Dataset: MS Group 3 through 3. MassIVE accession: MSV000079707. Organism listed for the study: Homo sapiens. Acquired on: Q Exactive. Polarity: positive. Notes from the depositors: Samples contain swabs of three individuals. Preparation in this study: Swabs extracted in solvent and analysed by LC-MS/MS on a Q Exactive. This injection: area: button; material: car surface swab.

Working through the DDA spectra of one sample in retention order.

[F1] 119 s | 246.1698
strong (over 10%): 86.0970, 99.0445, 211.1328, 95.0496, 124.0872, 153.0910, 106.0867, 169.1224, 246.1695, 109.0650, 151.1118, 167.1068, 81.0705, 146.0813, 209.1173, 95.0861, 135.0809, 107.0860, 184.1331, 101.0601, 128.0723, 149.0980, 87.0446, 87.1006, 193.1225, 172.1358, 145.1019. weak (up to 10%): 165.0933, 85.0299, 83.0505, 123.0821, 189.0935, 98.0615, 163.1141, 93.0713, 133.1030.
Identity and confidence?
Composition C12H24NO4+; not identified further.
Assigned peaks: 81.0705 C6H9+; 86.0970 C5H12N+; 87.0446 C4H7O2+; 95.0496 C6H7O+; 95.0861 C7H11+; 99.0445 C5H7O2+; 101.0601 C5H9O2+; 106.0867 C4H12NO2+; 107.0860 C8H11+; 109.0650 C7H9O+; 135.0809 C9H11O+; 145.1019 C11H13+; 146.0813 C6H12NO3+; 151.1118 C10H15O+ (loss of C2H9NO3); 153.0910 C9H13O2+ (loss of C3H11NO2); 167.1068 C10H15O2+ (loss of C2H9NO2); 169.1224 C10H17O2+ (loss of C2H7NO2); 184.1331 C10H18NO2+ (loss of C2H6O2); 193.1225 C12H17O2+ (loss of 2 H2O + NH3); 211.1328 C12H19O3+ (loss of H2O + NH3); 246.1695 precursor

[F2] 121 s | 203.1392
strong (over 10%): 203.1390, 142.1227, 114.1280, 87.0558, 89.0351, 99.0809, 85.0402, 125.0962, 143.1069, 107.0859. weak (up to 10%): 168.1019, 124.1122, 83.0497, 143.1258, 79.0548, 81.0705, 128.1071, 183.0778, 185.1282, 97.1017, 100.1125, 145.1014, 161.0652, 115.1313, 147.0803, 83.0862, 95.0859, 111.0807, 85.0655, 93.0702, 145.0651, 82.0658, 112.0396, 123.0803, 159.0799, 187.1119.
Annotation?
Composition C9H19N2O3+; not identified further.
Assigned peaks: 79.0548 C6H7+; 81.0705 C6H9+; 83.0497 C5H7O+; 85.0402 C3H5N2O+; 87.0558 C3H7N2O+; 89.0351 C2H5N2O2+; 97.1017 C7H13+; 99.0809 C6H11O+; 100.1125 C6H14N+; 107.0859 C8H11+ (loss of CH8N2O3); 114.1280 C7H16N+ (loss of C2H3NO3); 124.1122 C8H14N+ (loss of CH5NO3); 128.1071 C7H14NO+ (loss of C2H5NO2); 142.1227 C8H16NO+ (loss of CH3NO2); 143.1069 C8H15O2+ (loss of CH4N2O); 168.1019 C9H14NO2+ (loss of H2O + NH3); 185.1282 C9H17N2O2+ (loss of H2O); 203.1390 precursor

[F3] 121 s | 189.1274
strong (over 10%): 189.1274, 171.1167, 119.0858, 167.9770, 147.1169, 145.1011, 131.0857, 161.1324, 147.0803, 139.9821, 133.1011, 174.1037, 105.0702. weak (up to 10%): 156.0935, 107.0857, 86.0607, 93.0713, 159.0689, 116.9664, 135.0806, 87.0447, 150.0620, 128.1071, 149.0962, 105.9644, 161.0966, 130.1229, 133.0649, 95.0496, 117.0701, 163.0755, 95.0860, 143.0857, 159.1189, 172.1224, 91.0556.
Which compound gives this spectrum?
Composition C13H17O+; not identified further.
Assigned peaks: 95.0496 C6H7O+ (loss of C7H10); 95.0860 C7H11+ (loss of C6H6O); 105.0702 C8H9+ (loss of C5H8O); 107.0857 C8H11+ (loss of C5H6O); 117.0701 C9H9+ (loss of C4H8O); 119.0858 C9H11+ (loss of C4H6O); 131.0857 C10H11+ (loss of C3H6O); 133.0649 C9H9O+ (loss of C4H8); 133.1011 C10H13+ (loss of C3H4O); 135.0806 C9H11O+ (loss of C4H6); 143.0857 C11H11+ (loss of C2H6O); 145.1011 C11H13+ (loss of C2H4O); 147.0803 C10H11O+ (loss of C3H6); 147.1169 C11H15+ (loss of C2H2O); 149.0962 C10H13O+ (loss of C3H4); 156.0935 C12H12+•; 161.0966 C11H13O+ (loss of C2H4); 161.1324 C12H17+ (loss of CO); 171.1167 C13H15+ (loss of H2O); 174.1037 C12H14O+•; 189.1274 precursor

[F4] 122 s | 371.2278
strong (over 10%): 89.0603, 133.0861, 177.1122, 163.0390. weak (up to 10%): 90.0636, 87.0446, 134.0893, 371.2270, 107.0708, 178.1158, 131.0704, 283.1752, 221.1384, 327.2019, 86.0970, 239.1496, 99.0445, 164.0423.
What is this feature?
Composition C16H35O9+; not identified further. Class: Organooxygen compounds.
Assigned peaks: 87.0446 C4H7O2+; 89.0603 C4H9O2+; 133.0861 C6H13O3+; 163.0390 C9H7O3+; 177.1122 C8H17O4+; 371.2270 precursor

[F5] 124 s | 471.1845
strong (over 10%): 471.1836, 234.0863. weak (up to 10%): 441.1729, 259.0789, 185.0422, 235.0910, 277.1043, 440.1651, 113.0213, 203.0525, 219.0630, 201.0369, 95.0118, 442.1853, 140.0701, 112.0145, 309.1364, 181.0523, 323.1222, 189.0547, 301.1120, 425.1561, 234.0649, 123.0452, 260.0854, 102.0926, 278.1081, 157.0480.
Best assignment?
Ion C20H32NaO11+, likely [M+Na]+ of C20H32O11; structure open. Class: Benzene and substituted derivatives.
Assigned peaks: 113.0213 C3H6NaO3+; 123.0452 C7H7O2+; 185.0422 C6H10NaO5+; 189.0547 C11H9O3+; 201.0369 C6H10NaO6+; 203.0525 C6H12NaO6+; 219.0630 C10H12NaO4+; 234.0863 C11H15NaO4+•; 259.0789 C9H16NaO7+; 277.1043 C13H18NaO5+; 440.1651 C19H29NaO10+•; 441.1729 C19H30NaO10+ (loss of CH2O); 471.1836 precursor
Candidates for C20H32O11 [M+Na]+, with the chance of each: COc1cc(CCCO)cc(OC)c1OC(CO)COC1OC(CO)C(O)C(O)C1O (in silico) (0.19); COc1cc(OC(CO)COC2OC(CO)C(O)C(O)C2O)c(OC)cc1CCCO (0.13); none of these (0.68)
